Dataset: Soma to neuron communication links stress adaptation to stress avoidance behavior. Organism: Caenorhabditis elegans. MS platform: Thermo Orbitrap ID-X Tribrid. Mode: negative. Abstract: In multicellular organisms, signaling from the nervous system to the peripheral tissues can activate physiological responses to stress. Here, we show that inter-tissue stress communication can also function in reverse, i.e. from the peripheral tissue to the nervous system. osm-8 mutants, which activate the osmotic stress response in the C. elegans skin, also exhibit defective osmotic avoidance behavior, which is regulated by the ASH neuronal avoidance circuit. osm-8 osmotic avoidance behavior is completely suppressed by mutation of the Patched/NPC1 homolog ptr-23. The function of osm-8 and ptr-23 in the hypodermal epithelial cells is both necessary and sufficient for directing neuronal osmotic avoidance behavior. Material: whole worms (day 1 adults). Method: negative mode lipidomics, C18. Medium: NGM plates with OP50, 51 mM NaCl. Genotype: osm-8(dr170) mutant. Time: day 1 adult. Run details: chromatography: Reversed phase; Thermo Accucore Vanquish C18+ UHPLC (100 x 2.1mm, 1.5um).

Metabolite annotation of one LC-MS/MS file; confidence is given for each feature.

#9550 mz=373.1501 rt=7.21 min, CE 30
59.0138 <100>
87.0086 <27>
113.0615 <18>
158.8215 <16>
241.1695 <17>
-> Ion formula C17H25O9-; adduct and structure open. Confidence 0.91.
Peaks: 59.0138 = C2H3O2- | 87.0086 = C3H3O3- | 113.0615 = C6H9O2-

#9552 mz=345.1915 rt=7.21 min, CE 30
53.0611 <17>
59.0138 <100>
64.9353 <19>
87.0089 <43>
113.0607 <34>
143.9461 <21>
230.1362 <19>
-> Ion formula C17H29O7-; adduct and structure open. Confidence 0.97.
Peaks: 59.0138 = C2H3O2- | 87.0089 = C3H3O3- | 113.0607 = C6H9O2-

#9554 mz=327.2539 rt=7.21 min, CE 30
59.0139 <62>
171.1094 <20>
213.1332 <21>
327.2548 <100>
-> Ion formula C19H35O4-; adduct and structure open. Confidence 0.92.
Peaks: 59.0139 = C2H3O2- | 327.2548 = C19H35O4- precursor

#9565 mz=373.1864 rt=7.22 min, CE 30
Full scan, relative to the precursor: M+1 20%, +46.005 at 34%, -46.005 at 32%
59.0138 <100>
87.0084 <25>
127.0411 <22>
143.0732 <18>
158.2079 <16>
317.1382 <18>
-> Ion formula C18H29O8-; adduct and structure open. Confidence 0.98.
Peaks: 59.0138 = C2H3O2- | 87.0084 = C3H3O3-

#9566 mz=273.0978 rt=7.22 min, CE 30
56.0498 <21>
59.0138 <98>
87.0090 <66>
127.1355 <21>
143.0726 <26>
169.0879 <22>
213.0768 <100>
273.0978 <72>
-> Ion formula C12H17O7-; adduct and structure open. Confidence 0.99.
Peaks: 59.0138 = C2H3O2- | 87.0090 = C3H3O3- | 169.0879 = C9H13O3- | 213.0768 = C10H13O5- (C2H4O2 lost) | 273.0978 = C12H17O7- precursor

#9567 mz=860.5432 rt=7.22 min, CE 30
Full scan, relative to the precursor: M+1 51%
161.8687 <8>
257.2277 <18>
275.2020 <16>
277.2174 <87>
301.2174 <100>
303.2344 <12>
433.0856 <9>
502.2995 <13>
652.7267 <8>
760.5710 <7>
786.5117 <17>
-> Fragments are those of a phosphatidylcholine. Mass fits PC 18:3_20:5, C46H76NO8P, as [M+CH3COO]-.
Peaks: 257.2277 = C19H29- | 275.2020 = C18H27O2- | 277.2174 = C18H29O2- | 301.2174 = C20H29O2- | 433.0856 = C24H18O6P-

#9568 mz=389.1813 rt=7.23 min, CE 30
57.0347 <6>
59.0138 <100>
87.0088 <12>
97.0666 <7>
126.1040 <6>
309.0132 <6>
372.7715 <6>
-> Ion formula C18H29O9-; adduct and structure open. Confidence 0.98.
Peaks: 57.0347 = C3H5O- | 59.0138 = C2H3O2- | 87.0088 = C3H3O3- | 97.0666 = C6H9O-

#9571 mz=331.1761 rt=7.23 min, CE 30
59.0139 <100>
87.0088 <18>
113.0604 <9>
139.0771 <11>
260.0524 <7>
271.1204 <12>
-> Ion formula C16H27O7-; adduct and structure open. Confidence 0.98.
Peaks: 59.0139 = C2H3O2- | 87.0088 = C3H3O3- | 113.0604 = C6H9O2- | 139.0771 = C8H11O2-

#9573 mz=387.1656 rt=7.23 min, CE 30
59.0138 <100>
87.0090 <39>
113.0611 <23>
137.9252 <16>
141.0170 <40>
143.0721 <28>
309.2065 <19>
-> Ion formula C18H27O9-; adduct and structure open. Confidence 0.98.
Peaks: 59.0138 = C2H3O2- | 87.0090 = C3H3O3- | 113.0611 = C6H9O2- | 143.0721 = C7H11O3-

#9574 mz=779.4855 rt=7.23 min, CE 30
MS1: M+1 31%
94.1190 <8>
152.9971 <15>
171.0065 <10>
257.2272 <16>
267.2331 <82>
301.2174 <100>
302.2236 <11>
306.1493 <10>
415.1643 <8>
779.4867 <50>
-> PG 17:1_20:5, C43H73O10P, [M-H]-; phosphatidylglycerol (or its isomer BMP) by its class-specific fragments. Double-bond positions are not determined.
Peaks: 171.0065 = C3H8O6P- | 257.2272 = C19H29- | 267.2331 = C17H31O2- | 301.2174 = C20H29O2- | 779.4867 = C43H72O10P- precursor

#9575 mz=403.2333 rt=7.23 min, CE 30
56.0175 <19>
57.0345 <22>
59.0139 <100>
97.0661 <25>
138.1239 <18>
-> Ion formula C20H35O8-; adduct and structure open. Confidence 0.99.
Peaks: 57.0345 = C3H5O- | 59.0139 = C2H3O2- | 97.0661 = C6H9O-

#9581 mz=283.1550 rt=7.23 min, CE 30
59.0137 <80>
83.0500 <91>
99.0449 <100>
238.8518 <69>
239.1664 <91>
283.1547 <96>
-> Ion formula C15H23O5-; adduct and structure open. Confidence 0.96.
Peaks: 59.0137 = C2H3O2- | 83.0500 = C5H7O- | 99.0449 = C5H7O2- | 283.1547 = C15H23O5- precursor

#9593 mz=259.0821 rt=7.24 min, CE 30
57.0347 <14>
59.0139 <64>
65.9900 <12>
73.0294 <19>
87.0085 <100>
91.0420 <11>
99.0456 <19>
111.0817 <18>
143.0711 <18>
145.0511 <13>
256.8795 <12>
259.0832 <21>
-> Ion formula C11H15O7-; adduct and structure open. Confidence 0.99.
Peaks: 57.0347 = C3H5O- | 59.0139 = C2H3O2- | 73.0294 = C3H5O2- | 87.0085 = C3H3O3- | 99.0456 = C5H7O2- | 111.0817 = C7H11O- | 143.0711 = C7H11O3- | 145.0511 = C6H9O4- | 259.0832 = C11H15O7- precursor

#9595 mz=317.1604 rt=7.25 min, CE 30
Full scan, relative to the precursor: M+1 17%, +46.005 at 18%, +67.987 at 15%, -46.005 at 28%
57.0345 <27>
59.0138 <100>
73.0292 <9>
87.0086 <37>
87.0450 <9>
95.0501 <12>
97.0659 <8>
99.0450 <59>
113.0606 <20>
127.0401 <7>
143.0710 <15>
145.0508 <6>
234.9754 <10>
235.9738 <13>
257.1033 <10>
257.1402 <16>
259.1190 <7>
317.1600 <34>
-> Ion formula probably C15H25O7-. Confidence 0.69.
Peaks: 57.0345 = C3H5O- | 59.0138 = C2H3O2- | 73.0292 = C3H5O2- | 87.0086 = C3H3O3- | 87.0450 = C4H7O2- | 95.0501 = C6H7O- | 97.0659 = C6H9O- | 99.0450 = C5H7O2- | 113.0606 = C6H9O2- | 127.0401 = C6H7O3- | 143.0710 = C7H11O3- | 145.0508 = C6H9O4- | 257.1033 = C12H17O6- (C3H8O lost) | 257.1402 = C13H21O5- (C2H4O2 lost) | 259.1190 = C12H19O6- (C3H6O lost) | 317.1600 = C15H25O7- precursor

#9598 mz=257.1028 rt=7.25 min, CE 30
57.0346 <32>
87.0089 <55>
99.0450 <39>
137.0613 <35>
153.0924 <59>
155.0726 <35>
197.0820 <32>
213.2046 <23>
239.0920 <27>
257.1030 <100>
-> Ion formula C12H17O6-; adduct and structure open. Confidence 0.97.
Peaks: 57.0346 = C3H5O- | 87.0089 = C3H3O3- | 99.0450 = C5H7O2- | 137.0613 = C8H9O2- | 153.0924 = C9H13O2- | 197.0820 = C10H13O4- (C2H4O2 lost) | 239.0920 = C12H15O5- (H2O lost) | 257.1030 = C12H17O6- precursor

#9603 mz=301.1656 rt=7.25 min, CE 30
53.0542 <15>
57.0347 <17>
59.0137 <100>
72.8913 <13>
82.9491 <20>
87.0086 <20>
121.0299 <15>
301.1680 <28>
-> Ion formula C15H25O6-; adduct and structure open. Confidence 0.99.
Peaks: 57.0347 = C3H5O- | 59.0137 = C2H3O2- | 87.0086 = C3H3O3- | 121.0299 = C7H5O2- | 301.1680 = C15H25O6- precursor

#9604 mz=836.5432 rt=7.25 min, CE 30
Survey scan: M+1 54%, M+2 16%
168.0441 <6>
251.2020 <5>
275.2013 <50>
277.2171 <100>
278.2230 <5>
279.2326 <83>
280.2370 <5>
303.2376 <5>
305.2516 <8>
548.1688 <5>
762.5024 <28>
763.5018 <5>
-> Ion C46H79NO10P-, likely [M+CH3COO]- of C44H76NO8P; structure open. Confidence 0.97.
Peaks: 251.2020 = C16H27O2- | 275.2013 = C18H27O2- | 277.2171 = C18H29O2- | 279.2326 = C18H31O2-

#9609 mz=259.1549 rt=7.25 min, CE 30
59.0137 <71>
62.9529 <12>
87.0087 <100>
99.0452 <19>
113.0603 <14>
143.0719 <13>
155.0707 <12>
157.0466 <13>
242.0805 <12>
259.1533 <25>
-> Ion formula C13H23O5-; adduct and structure open. Confidence 1.00.
Peaks: 59.0137 = C2H3O2- | 87.0087 = C3H3O3- | 99.0452 = C5H7O2- | 113.0603 = C6H9O2- | 143.0719 = C7H11O3- | 155.0707 = C8H11O3- | 259.1533 = C13H23O5- precursor

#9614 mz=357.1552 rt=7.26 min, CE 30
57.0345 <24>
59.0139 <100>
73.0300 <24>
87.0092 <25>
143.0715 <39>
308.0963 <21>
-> Ion formula C17H25O8-; adduct and structure open. Confidence 0.96.
Peaks: 57.0345 = C3H5O- | 59.0139 = C2H3O2- | 73.0300 = C3H5O2- | 87.0092 = C3H3O3- | 143.0715 = C7H11O3-

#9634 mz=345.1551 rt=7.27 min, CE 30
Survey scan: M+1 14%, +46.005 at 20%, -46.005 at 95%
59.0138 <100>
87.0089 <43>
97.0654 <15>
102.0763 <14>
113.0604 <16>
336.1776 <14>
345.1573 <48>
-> Ion formula C16H25O8-; adduct and structure open. Confidence 0.97.
Peaks: 59.0138 = C2H3O2- | 87.0089 = C3H3O3- | 97.0654 = C6H9O- | 113.0604 = C6H9O2- | 345.1573 = C16H25O8- precursor

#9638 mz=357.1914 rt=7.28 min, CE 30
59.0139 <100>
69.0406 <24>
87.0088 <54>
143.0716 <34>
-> Ion formula C18H29O7-; adduct and structure open. Confidence 0.94.
Peaks: 59.0139 = C2H3O2- | 87.0088 = C3H3O3- | 143.0716 = C7H11O3-

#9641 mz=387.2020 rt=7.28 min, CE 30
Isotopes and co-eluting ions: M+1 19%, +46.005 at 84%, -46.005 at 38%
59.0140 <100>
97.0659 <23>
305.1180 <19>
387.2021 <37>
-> Ion formula C19H31O8-; adduct and structure open. Confidence 0.93.
Peaks: 59.0140 = C2H3O2- | 97.0659 = C6H9O- | 387.2021 = C19H31O8- precursor

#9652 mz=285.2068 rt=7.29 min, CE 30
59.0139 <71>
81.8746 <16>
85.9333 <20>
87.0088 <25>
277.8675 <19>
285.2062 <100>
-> Ion formula C16H29O4-; adduct and structure open. Confidence 0.96.
Peaks: 59.0139 = C2H3O2- | 87.0088 = C3H3O3- | 285.2062 = C16H29O4- precursor

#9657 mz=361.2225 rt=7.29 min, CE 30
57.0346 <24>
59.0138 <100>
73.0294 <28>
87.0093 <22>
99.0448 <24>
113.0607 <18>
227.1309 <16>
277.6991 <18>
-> Ion formula C18H33O7-; adduct and structure open. Confidence 0.99.
Peaks: 57.0346 = C3H5O- | 59.0138 = C2H3O2- | 73.0294 = C3H5O2- | 87.0093 = C3H3O3- | 99.0448 = C5H7O2- | 113.0607 = C6H9O2-

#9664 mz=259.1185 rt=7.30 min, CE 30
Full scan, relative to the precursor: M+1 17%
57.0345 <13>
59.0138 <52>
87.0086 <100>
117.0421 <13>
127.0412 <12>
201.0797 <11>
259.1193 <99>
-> Ion formula C12H19O6-; adduct and structure open. Confidence 1.00.
Peaks: 57.0345 = C3H5O- | 59.0138 = C2H3O2- | 87.0086 = C3H3O3- | 259.1193 = C12H19O6- precursor

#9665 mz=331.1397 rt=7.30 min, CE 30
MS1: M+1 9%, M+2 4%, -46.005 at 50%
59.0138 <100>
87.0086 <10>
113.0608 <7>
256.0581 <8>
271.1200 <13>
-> Ion formula C15H23O8-; adduct and structure open. Confidence 0.99.
Peaks: 59.0138 = C2H3O2- | 87.0086 = C3H3O3- | 113.0608 = C6H9O2-

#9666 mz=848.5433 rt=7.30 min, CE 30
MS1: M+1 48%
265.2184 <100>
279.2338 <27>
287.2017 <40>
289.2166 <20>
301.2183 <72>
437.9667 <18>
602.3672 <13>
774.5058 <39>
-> Level 3: PC 37:7 | C45H76NO8P | [M+CH3COO]-. Only the total of carbons and double bonds is known.
Peaks: 279.2338 = C18H31O2- | 287.2017 = C19H27O2- | 289.2166 = C19H29O2- | 774.5058 = C44H73NO8P- (C3H6O2 lost)

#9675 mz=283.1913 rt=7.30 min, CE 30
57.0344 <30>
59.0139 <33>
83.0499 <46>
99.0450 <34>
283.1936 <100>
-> Ion formula C16H27O4-; adduct and structure open. Confidence 0.99.
Peaks: 57.0344 = C3H5O- | 59.0139 = C2H3O2- | 83.0499 = C5H7O- | 99.0450 = C5H7O2- | 283.1936 = C16H27O4- precursor

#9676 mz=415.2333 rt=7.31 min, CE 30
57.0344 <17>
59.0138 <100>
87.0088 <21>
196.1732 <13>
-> Ion formula C21H35O8-; adduct and structure open. Confidence 0.99.
Peaks: 57.0344 = C3H5O- | 59.0138 = C2H3O2- | 87.0088 = C3H3O3-
